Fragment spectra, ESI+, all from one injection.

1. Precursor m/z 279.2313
	81.0704,7310 [C6H9+]
	95.0859,8721 [C7H11+]
	107.0857,760 [C8H11+]
	109.1014,4192 [C8H13+]
	121.1012,909 [C9H13+]
	123.1168,3635 [C9H15+]
	135.1169,939 [C10H15+]
	137.1324,2815 [C10H17+]
	149.0232,2319
	149.1324,759 [C11H17+]
	151.1480,1135 [C11H19+]
	173.1324,1536
	195.1378,1022 [C12H19O2+ (C6H12 lost)]
	209.1532,1360 [C13H21O2+ (C5H10 lost)]
	223.1692,910 [C14H23O2+ (C4H8 lost)]
	243.2105,953
	261.2206,1372 [C18H29O+ (H2O lost)]
	279.2315,10000 [C18H31O2+ (precursor)]
Annotation?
[M+H]+ of FA 18:3, C18H30O2; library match, given at the level the spectrum supports. Retention time: 6.7 min.

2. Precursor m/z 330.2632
	76.0399,10000 [C2H6NO2+]
	81.0705,618 [C6H9+]
	83.0860,524 [C6H11+]
	95.0859,336 [C7H11+]
	97.1015,756 [C7H13+]
	107.0854,312 [C8H11+]
	109.1015,307 [C8H13+]
	111.1170,346 [C8H15+]
	121.1013,1077 [C9H13+]
	123.1170,409 [C9H15+]
	135.1168,994 [C10H15+]
	137.1325,353 [C10H17+]
	149.1323,469 [C11H17+]
	219.2104,1554 [C16H27+]
	237.2210,1587 [C16H29O+ (C2H7NO3 lost)]
	266.2479,253 [C17H32NO+ (CH2O2 + H2O lost)]
	312.2528,8774 [C18H34NO3+ (H2O lost)]
	330.2632,2576 [C18H36NO4+ (precursor)]
What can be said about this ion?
Level 2: 3-hydroxyhexadecanoyl glycine | C18H35NO4 | [M+H]+ | CCCCCCCCCCCCCC(O)CC(=O)NCC(=O)O Chain isomers are possible. Retention time: 6.8 min.

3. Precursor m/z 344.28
	76.0399,10000 [C2H6NO2+]
	81.0704,648 [C6H9+]
	83.0860,626 [C6H11+]
	95.0859,688 [C7H11+]
	97.1016,769 [C7H13+]
	107.0856,348 [C8H11+]
	109.1018,399 [C8H13+]
	111.1172,331 [C8H15+]
	121.1014,957 [C9H13+]
	123.1171,497 [C9H15+]
	135.1168,826 [C10H15+]
	137.1323,333 [C10H17+]
	149.1325,403 [C11H17+]
	233.2262,1203 [C17H29+]
	251.2364,1232 [C17H31O+ (C2H7NO3 lost)]
	280.2637,325 [C18H34NO+ (CH2O2 + H2O lost)]
	326.2683,9966 [C19H36NO3+ (H2O lost)]
	344.2780,3418 [C19H38NO4+ (precursor)]
Which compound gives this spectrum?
Neutral formula C19H37NO4 ([M+H]+); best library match 2-(3-hydroxyheptadecanamido)acetic acid, SMILES CCCCCCCCCCCCCCC(O)CC(=O)NCC(=O)O. Branching and double-bond position are not determined by this spectrum. Retention time: 7.1 min.

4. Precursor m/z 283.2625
	81.0704,3921
	83.0860,4468
	85.1016,4490
	95.0859,4224 [C7H11+]
	97.1015,4702 [C7H13+]
	109.1014,3032 [C8H13+]
	111.1170,2534 [C8H15+]
	121.1013,3838 [C9H13+]
	125.0961,3018 [C8H13O+]
	135.1167,4998 [C10H15+]
	139.1116,3430 [C9H15O+]
	149.1324,5181 [C11H17+]
	153.1272,3181 [C10H17O+]
	163.1479,4087
	167.1428,2507 [C11H19O+]
	177.1636,2939
	247.2416,10000 [C18H31+ (2 H2O lost)]
	265.2521,7207 [C18H33O+ (H2O lost)]
What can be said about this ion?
C18H34O2, seen as [M+H]+: FA 18:1. Retention time: 7.2 min.

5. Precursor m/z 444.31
	81.0704,200 [C6H9+]
	91.0544,141 [C7H7+]
	95.0859,207 [C7H11+]
	109.1014,180 [C8H13+]
	119.0492,176 [C8H7O+]
	121.1015,106 [C9H13+]
	123.0441,188 [C7H7O2+]
	136.0756,4534 [C8H10NO+]
	147.0440,162 [C9H7O2+]
	165.0546,2998 [C9H9O3+]
	182.0811,10000 [C9H12NO3+]
	245.2262,230 [C18H29+]
	263.2365,222 [C18H31O+]
	398.3048,792 [C26H40NO2+ (CH2O2 lost)]
	444.3064,1665 [C27H42NO4+ (precursor)]
Annotation?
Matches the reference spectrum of FA 18:2 amide of tyrosine: C27H41NO4, ion [M+H]+. Retention time: 7.3 min.

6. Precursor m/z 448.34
	89.0602,174
	95.0859,131 [C7H11+]
	120.0809,4568 [C8H10N+]
	121.1012,108 [C9H13+]
	133.0856,124
	149.0597,105 [C9H9O2+]
	166.0861,10000 [C9H12NO2+]
	227.1998,351
	384.3257,368 [C26H42NO+ (CH2O2 + H2O lost)]
	412.3271,275
	430.3312,3813 [C27H44NO3+ (H2O lost)]
Best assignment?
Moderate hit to 3-hydroxyoctadecanoyl phenylalanine, CCCCCCCCCCCCCCCC(O)CC(=O)NC(Cc1ccccc1)C(=O)O; C27H45NO4 as [M+H]+. The formula is firmer than the structure. Branching and double-bond position are not determined by this spectrum. Retention time: 7.3 min.

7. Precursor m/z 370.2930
	78.9295,102
	85.1016,707 [C6H13+]
	89.0602,938
	93.0706,175 [C7H9+]
	95.0494,114 [C6H7O+]
	121.0649,1687 [C8H9O+]
	133.0861,891
	139.0757,140 [C8H11O2+]
	147.0795,178 [C10H11O+]
	165.0909,2632 [C10H13O2+]
	203.9787,105
	209.1172,159
	227.1274,10000 [C12H19O4+]
	291.2317,142
	324.3243,972
	353.2680,551
	370.2908,417 [C21H40NO4+ (precursor)]
What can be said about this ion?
Level 3: C21H36O4 | [M+NH4]+ | MG 18:3 or isomer. Double-bond position and branching are not determined. Retention time: 7.3 min.

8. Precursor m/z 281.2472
	81.0704,8037 [C6H9+]
	83.0860,5449 [C6H11+]
	95.0859,5605 [C7H11+]
	97.1015,5835 [C7H13+]
	107.0857,3030 [C8H11+]
	109.1014,4717 [C8H13+]
	111.1170,2966 [C8H15+]
	119.0856,1570 [C9H11+]
	121.1012,1661 [C9H13+]
	123.1169,5337 [C9H15+]
	133.1011,2644 [C10H13+]
	141.1272,10000 [C9H17O+]
	147.1166,1891 [C11H15+]
	161.1322,1653
	245.2259,3750 [C18H29+ (2 H2O lost)]
	253.2520,1373 [C17H33O+ (CO lost)]
	263.2367,2152 [C18H31O+ (H2O lost)]
	281.2466,1451 [C18H33O2+ (precursor)]
Which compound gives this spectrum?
Formula C18H32O2 ([M+H]+), rings plus double bonds: 3. No structure assigned. Retention time: 7.4 min.

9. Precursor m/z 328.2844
	81.0704,118 [C6H9+]
	83.0861,103 [C6H11+]
	85.1017,118 [C6H13+]
	90.0556,406
	95.0857,339 [C7H11+]
	97.1015,221
	104.0709,1587
	109.1013,229 [C8H13+]
	118.0864,10000 [C5H12NO2+]
	132.1017,109
	211.2049,193
	282.2781,789 [C18H36NO+ (CH2O2 lost)]
	310.2747,376
	310.3077,101
	328.2844,1516 [C19H38NO3+ (precursor)]
Annotation?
Tentative: Val-C14:0 (C19H37NO3, [M+H]+), C(C)CCCCCCCCCCCC(=O)NC(C(=O)O)C(C)C, or a close isomer. Chain, branch and double-bond positions are not determined. Retention time: 7.5 min.

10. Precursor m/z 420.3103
	91.0546,108 [C7H7+]
	95.0858,168 [C7H11+]
	109.1016,108 [C8H13+]
	119.0491,207 [C8H7O+]
	123.0439,192 [C7H7O2+]
	136.0756,5259 [C8H10NO+]
	147.0439,102 [C9H7O2+]
	165.0545,2988 [C9H9O3+]
	182.0810,10000 [C9H12NO3+]
	253.2156,343
	374.3050,305
	384.3329,113
	402.3000,123
	402.3445,113
	420.3124,768 [C25H42NO4+ (precursor)]
Which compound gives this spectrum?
Neutral formula C25H41NO4 ([M+H]+); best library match Tyr-C16:0, SMILES CCCCCCCCCCCCCCCC(=O)NC(Cc1ccc(O)cc1)C(=O)O. Chain isomers are possible. Retention time: 7.5 min.

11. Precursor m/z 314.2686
	76.0399,10000 [C2H6NO2+]
	81.0704,475 [C6H9+]
	83.0860,583 [C6H11+]
	85.1017,573 [C6H13+]
	90.0919,308 [C4H12NO+]
	95.0860,1100 [C7H11+]
	97.1016,433 [C7H13+]
	109.1014,665 [C8H13+]
	111.1173,128 [C8H15+]
	123.1170,411 [C9H15+]
	125.1321,150 [C9H17+]
	137.1325,268 [C10H17+]
	221.2263,141 [C16H29+ (C2H7NO3 lost)]
	239.2367,1406 [C16H31O+ (C2H5NO2 lost)]
	254.2479,417 [C16H32NO+ (C2H4O2 lost)]
	268.2636,124 [C17H34NO+ (CH2O2 lost)]
	296.2566,119
	314.2679,1442 [C18H36NO3+ (precursor)]
Which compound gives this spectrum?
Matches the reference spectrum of N-palmitoylglycine. Formula C18H35NO3, ion [M+H]+, structure CCCCCCCCCCCCCCCC(=O)NCC(=O)O. Chain isomers are possible. Retention time: 7.5 min.

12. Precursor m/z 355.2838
	81.0704,2720 [C6H9+]
	83.0861,1382 [C6H11+]
	95.0859,2798 [C7H11+]
	97.1015,1190 [C7H13+]
	107.0857,1195 [C8H11+]
	109.1014,2590 [C8H13+]
	121.1012,1862 [C9H13+]
	123.1169,2079 [C9H15+]
	133.1010,1169 [C10H13+]
	135.1168,1359 [C10H15+]
	137.1323,1010 [C10H17+]
	149.1323,1481 [C11H17+]
	161.1324,1475 [C12H17+]
	163.1478,1418 [C12H19+]
	175.1480,1498 [C13H19+]
	245.2260,8481 [C18H29+]
	263.2366,10000 [C18H31O+ (C3H8O3 lost)]
	337.2741,7314 [C21H37O3+ (H2O lost)]
Which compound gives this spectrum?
C21H38O4, seen as [M+H]+: MG 18:2. Retention time: 7.6 min.

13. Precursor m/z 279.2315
	81.0704,5947 [C6H9+]
	83.0860,505 [C6H11+]
	95.0859,6782 [C7H11+]
	109.1014,5835 [C8H13+]
	121.1012,644 [C9H13+]
	123.1169,4587 [C9H15+]
	135.1167,579 [C10H15+]
	137.1324,2032 [C10H17+]
	149.0232,803
	151.1479,619 [C11H19+]
	173.1323,820
	187.1481,579
	195.1378,559 [C12H19O2+ (C6H12 lost)]
	209.1531,734 [C13H21O2+ (C5H10 lost)]
	223.1689,719 [C14H23O2+ (C4H8 lost)]
	243.2105,760 [C18H27+ (2 H2O lost)]
	261.2209,1122 [C18H29O+ (H2O lost)]
	279.2314,10000 [C18H31O2+ (precursor)]
Identity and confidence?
C18H30O2, seen as [M+H]+: FA 18:3. Retention time: 7.6 min.

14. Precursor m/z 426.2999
	81.0703,152 [C6H9+]
	93.0704,151 [C7H9+]
	95.0860,189 [C7H11+]
	103.0544,122 [C8H7+]
	109.1015,166 [C8H13+]
	120.0809,5527 [C8H10N+]
	121.1013,163 [C9H13+]
	135.1168,145 [C10H15+]
	149.0593,157 [C9H9O2+]
	149.1323,178 [C11H17+]
	159.1171,110 [C12H15+]
	163.1478,154 [C12H19+]
	166.0861,10000 [C9H12NO2+]
	171.1373,198
	243.2101,255 [C18H27+]
	261.2210,580 [C18H29O+]
	380.2952,379 [C26H38NO+ (CH2O2 lost)]
	426.3019,1166 [C27H40NO3+ (precursor)]
Annotation?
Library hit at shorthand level: FA 18:3 amide of phenylalanine | C27H39NO3 | [M+H]+. Retention time: 7.6 min.

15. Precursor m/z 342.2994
	81.0704,150 [C6H9+]
	85.1019,134 [C6H13+]
	86.0969,7710 [C5H12N+]
	95.0861,219 [C7H11+]
	97.1015,100 [C7H13+]
	109.1015,163 [C8H13+]
	118.0864,2549 [C5H12NO2+]
	132.1019,10000 [C6H14NO2+]
	211.2060,161 [C14H27O+]
	296.2943,886 [C19H38NO+ (CH2O2 lost)]
	324.2892,417 [C20H38NO2+ (H2O lost)]
	342.2997,1422 [C20H40NO3+ (precursor)]
Annotation?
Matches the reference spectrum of Leu-C14:0. Formula C20H39NO3, ion [M+H]+, structure CCCCCCCCCCCCCC(=O)NC(CC(C)C)C(=O)O. Chain, branch and double-bond positions are not determined. Retention time: 7.7 min.

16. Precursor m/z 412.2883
	81.0704,203 [C6H9+]
	86.0968,288
	95.0858,310 [C7H11+]
	102.0553,176 [C4H8NO2+]
	104.0531,3491 [C4H10NS+]
	109.1013,219 [C8H13+]
	133.0317,1605 [C5H9O2S+]
	150.0582,10000 [C5H12NO2S+]
	161.1315,101
	245.2263,291 [C18H29+]
	263.2362,198 [C18H31O+]
	318.2788,490 [C21H36NO+ (C2H6O2S lost)]
	364.2843,1890 [C22H38NO3+ (CH4S lost)]
	366.2817,501
	366.3355,226
	394.2746,133
	412.2868,1635 [C23H42NO3S+ (precursor)]
Annotation?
C23H41NO3S, seen as [M+H]+: FA 18:2 amide of methionine. Retention time: 7.7 min.

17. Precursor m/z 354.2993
	81.0703,264 [C6H9+]
	86.0969,6880 [C5H12N+]
	90.0554,906 [C3H8NO2+]
	95.0162,445
	95.0859,237 [C7H11+]
	107.0856,270 [C8H11+]
	109.1012,301 [C8H13+]
	118.0864,1155 [C5H12NO2+]
	121.1012,636 [C9H13+]
	131.0886,281
	132.1019,10000 [C6H14NO2+]
	135.1168,587 [C10H15+]
	205.1949,511 [C15H25+]
	308.2944,988 [C20H38NO+ (CH2O2 lost)]
	313.2913,383
	331.3019,1235
	336.2887,448 [C21H38NO2+ (H2O lost)]
	354.2989,7705 [C21H40NO3+ (precursor)]
Annotation?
[M+H]+ of FA 15:1 amide of leucine, C21H39NO3; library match, given at the level the spectrum supports. Retention time: 7.7 min.

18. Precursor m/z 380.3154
	81.0704,316 [C6H9+]
	95.0859,284 [C7H11+]
	109.1014,236 [C8H13+]
	118.0864,10000 [C5H12NO2+]
	121.1015,115 [C9H13+]
	123.1168,180 [C9H15+]
	161.1326,152 [C12H17+]
	163.1474,133 [C12H19+]
	245.2260,458 [C18H29+]
	263.2365,361 [C18H31O+]
	334.3097,1438 [C22H40NO+ (CH2O2 lost)]
	362.3050,260
	380.3153,1930 [C23H42NO3+ (precursor)]
Annotation?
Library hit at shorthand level: FA 18:2 amide of valine | C23H41NO3 | [M+H]+. Retention time: 7.8 min.

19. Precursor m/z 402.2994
	95.0858,100 [C7H11+]
	120.0809,5801 [C8H10N+]
	135.1169,114 [C10H15+]
	149.0596,124 [C9H9O2+]
	166.0861,10000 [C9H12NO2+]
	237.2217,110
	356.2943,311 [C24H38NO+ (CH2O2 lost)]
	402.2983,2065 [C25H40NO3+ (precursor)]
Best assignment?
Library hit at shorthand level: FA 16:1 amide of phenylalanine | C25H39NO3 | [M+H]+. Retention time: 7.8 min.

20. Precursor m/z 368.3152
	81.0705,123 [C6H9+]
	83.0861,103 [C6H11+]
	86.0609,102 [C4H8NO+]
	86.0969,7046 [C5H12N+]
	121.1009,149 [C9H13+]
	132.1019,10000 [C6H14NO2+]
	135.1166,145 [C10H15+]
	219.2099,150 [C16H27+]
	237.2210,155 [C16H29O+]
	322.3099,895 [C21H40NO+ (CH2O2 lost)]
	350.3055,276 [C22H40NO2+ (H2O lost)]
	368.3154,2007 [C22H42NO3+ (precursor)]
Annotation?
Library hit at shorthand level: FA 16:1 amide of leucine | C22H41NO3 | [M+H]+. Double-bond position and branching are not determined. Retention time: 7.8 min.

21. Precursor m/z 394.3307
	81.0704,275 [C6H9+]
	86.0969,7144 [C5H12N+]
	95.0859,389 [C7H11+]
	109.1015,239 [C8H13+]
	121.1011,119 [C9H13+]
	123.1170,151 [C9H15+]
	132.1019,10000 [C6H14NO2+]
	161.1323,103 [C12H17+]
	245.2260,353 [C18H29+]
	263.2366,307 [C18H31O+]
	348.3254,1209 [C23H42NO+ (CH2O2 lost)]
	376.3215,206
	394.3278,1508 [C24H44NO3+ (precursor)]
Annotation?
Lipid FA 18:2 amide of leucine (C24H43NO3, [M+H]+), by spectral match. The chain is known only by its carbons and double bonds. Retention time: 7.9 min.

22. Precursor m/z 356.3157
	81.0704,107 [C6H9+]
	85.1020,105 [C6H13+]
	86.0969,7769 [C5H12N+]
	95.0858,202 [C7H11+]
	109.1014,139 [C8H13+]
	132.1019,10000 [C6H14NO2+]
	310.3099,757 [C20H40NO+ (CH2O2 lost)]
	338.3047,295 [C21H40NO2+ (H2O lost)]
	338.3420,108
	356.3152,1283 [C21H42NO3+ (precursor)]
Best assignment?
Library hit: CCCCCCCCCCCCCCC(=O)NC(CC(C)C)C(=O)O; C21H41NO3; [M+H]+. Chain isomers are possible. Retention time: 7.9 min.

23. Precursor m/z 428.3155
	81.0704,171 [C6H9+]
	95.0859,188 [C7H11+]
	109.1013,127 [C8H13+]
	120.0809,5449 [C8H10N+]
	149.0595,155 [C9H9O2+]
	166.0861,10000 [C9H12NO2+]
	245.2258,201 [C18H29+]
	263.2366,212 [C18H31O+]
	382.3096,533 [C26H40NO+ (CH2O2 lost)]
	428.3151,1008 [C27H42NO3+ (precursor)]
Annotation?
FA 18:2 amide of phenylalanine, C27H41NO3, [M+H]+ (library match). Retention time: 8.0 min.

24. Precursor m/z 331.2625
	81.0704,695 [C6H9+]
	83.0859,411 [C6H11+]
	95.0860,1031 [C7H11+]
	109.1014,923 [C8H13+]
	121.1011,678 [C9H13+]
	123.1169,485 [C9H15+]
	133.1011,460 [C10H13+]
	135.1166,565 [C10H15+]
	147.1167,490 [C11H15+]
	149.1323,460 [C11H17+]
	161.1326,743 [C12H17+]
	175.1479,736 [C13H19+]
	189.1642,408 [C14H21+]
	203.1794,525 [C15H23+]
	235.1689,388 [C15H23O2+ (C7H12 lost)]
	239.2360,717 [C16H31O+ (C6H4O lost)]
	313.2754,1455
	331.2625,10000 [C22H35O2+ (precursor)]
Identity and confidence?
Formula C22H34O2 ([M+H]+), rings plus double bonds: 6. No structure assigned. Retention time: 8.0 min.

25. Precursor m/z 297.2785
	81.0694,2168 [C6H9+]
	83.0851,2113 [C6H11+]
	85.1006,1213 [C6H13+]
	95.0859,2778 [C7H11+]
	97.1015,2717 [C7H13+]
	109.1014,1942 [C8H13+]
	111.0806,1157 [C7H11O+]
	111.1170,1608 [C8H15+]
	121.1012,2727 [C9H13+]
	123.1168,1316 [C9H15+]
	135.1167,3665 [C10H15+]
	149.1324,3049 [C11H17+]
	163.1478,1923 [C12H19+]
	177.1636,1338
	247.2415,10000 [C18H31+ (CH6O2 lost)]
	256.2629,3281
	265.2520,7695 [C18H33O+ (CH4O lost)]
	297.2791,2617 [C19H37O2+ (precursor)]
Which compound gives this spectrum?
Level 4: C19H36O2 | [M+H]+. Retention time: 8.1 min.

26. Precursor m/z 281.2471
	81.0704,2854 [C6H9+]
	83.0860,5918 [C6H11+]
	95.0859,3137 [C7H11+]
	97.1015,7339 [C7H13+]
	109.1014,2363 [C8H13+]
	111.1170,4836 [C8H15+]
	121.1012,1718 [C9H13+]
	123.1169,1774 [C9H15+]
	125.1324,1971 [C9H17+]
	133.1012,2065 [C10H13+]
	147.1165,2159 [C11H15+]
	149.1323,2168 [C11H17+]
	161.1323,2278
	165.1272,1910 [C11H17O+]
	175.1479,2048
	179.1429,1833 [C12H19O+]
	245.2259,9482 [C18H29+ (2 H2O lost)]
	263.2366,10000 [C18H31O+ (H2O lost)]
Annotation?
Lipid FA 18:2 (C18H32O2, [M+H]+), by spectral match. Retention time: 8.1 min.

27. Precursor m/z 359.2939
	81.0704,781 [C6H9+]
	95.0859,1223 [C7H11+]
	109.1014,995 [C8H13+]
	121.1011,742 [C9H13+]
	135.1167,1731 [C10H15+]
	149.1323,1658 [C11H17+]
	163.1478,1218 [C12H19+]
	177.1636,1016 [C13H21+]
	181.1219,554 [C11H17O2+]
	191.1796,420 [C14H23+]
	195.1378,1301 [C12H19O2+]
	209.1530,649 [C13H21O2+]
	235.1689,495 [C15H23O2+]
	249.1847,901 [C16H25O2+]
	263.2002,637 [C17H27O2+ (C7H12 lost)]
	323.2725,839 [C24H35+ (2 H2O lost)]
	341.2835,1580 [C24H37O+ (H2O lost)]
	359.2938,10000 [C24H39O2+ (precursor)]
Annotation?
C24H40O3, seen as [M+H-H2O]+. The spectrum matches Lithocholic acid, CC(CCC(=O)O)C1CCC2C3CCC4CC(O)CCC4(C)C3CCC12C (MSI level 2). Retention time: 8.1 min.

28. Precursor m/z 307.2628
	81.0704,3950 [C6H9+]
	83.0860,813 [C6H11+]
	95.0859,5664 [C7H11+]
	109.1015,3560 [C8H13+]
	121.1010,850 [C9H13+]
	123.1168,1931 [C9H15+]
	135.1168,679 [C10H15+]
	137.1326,1119 [C10H17+]
	151.1481,988 [C11H19+]
	165.1640,1054 [C12H21+]
	173.1323,901
	187.1480,709
	209.1531,762 [C13H21O2+ (C7H14 lost)]
	223.1688,1048 [C14H23O2+ (C6H12 lost)]
	237.1852,682 [C15H25O2+ (C5H10 lost)]
	271.2418,834 [C20H31+ (2 H2O lost)]
	289.2525,1179 [C20H33O+ (H2O lost)]
	307.2625,10000 [C20H35O2+ (precursor)]
Which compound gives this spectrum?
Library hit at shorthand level: FA 20:3 | C20H34O2 | [M+H]+. Double-bond position and branching are not determined. Retention time: 8.2 min.

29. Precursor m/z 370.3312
	86.0969,7329 [C5H12N+]
	95.0858,162 [C7H11+]
	109.1015,119 [C8H13+]
	132.1019,10000 [C6H14NO2+]
	239.2359,114
	324.3256,607 [C21H42NO+ (CH2O2 lost)]
	352.3205,239 [C22H42NO2+ (H2O lost)]
	370.3310,1121 [C22H44NO3+ (precursor)]
Which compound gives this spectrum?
Neutral formula C22H43NO3 ([M+H]+); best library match Leu-C16:0, SMILES CCCCCCCCCCCCCCCC(=O)NC(CC(C)C)C(=O)O. Chain, branch and double-bond positions are not determined. Retention time: 8.2 min.

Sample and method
Organism: Homo sapiens
MS platform: Q Exactive
Material: feces
Method: Q Exactive
Study: AMG SeedGrant
Accession: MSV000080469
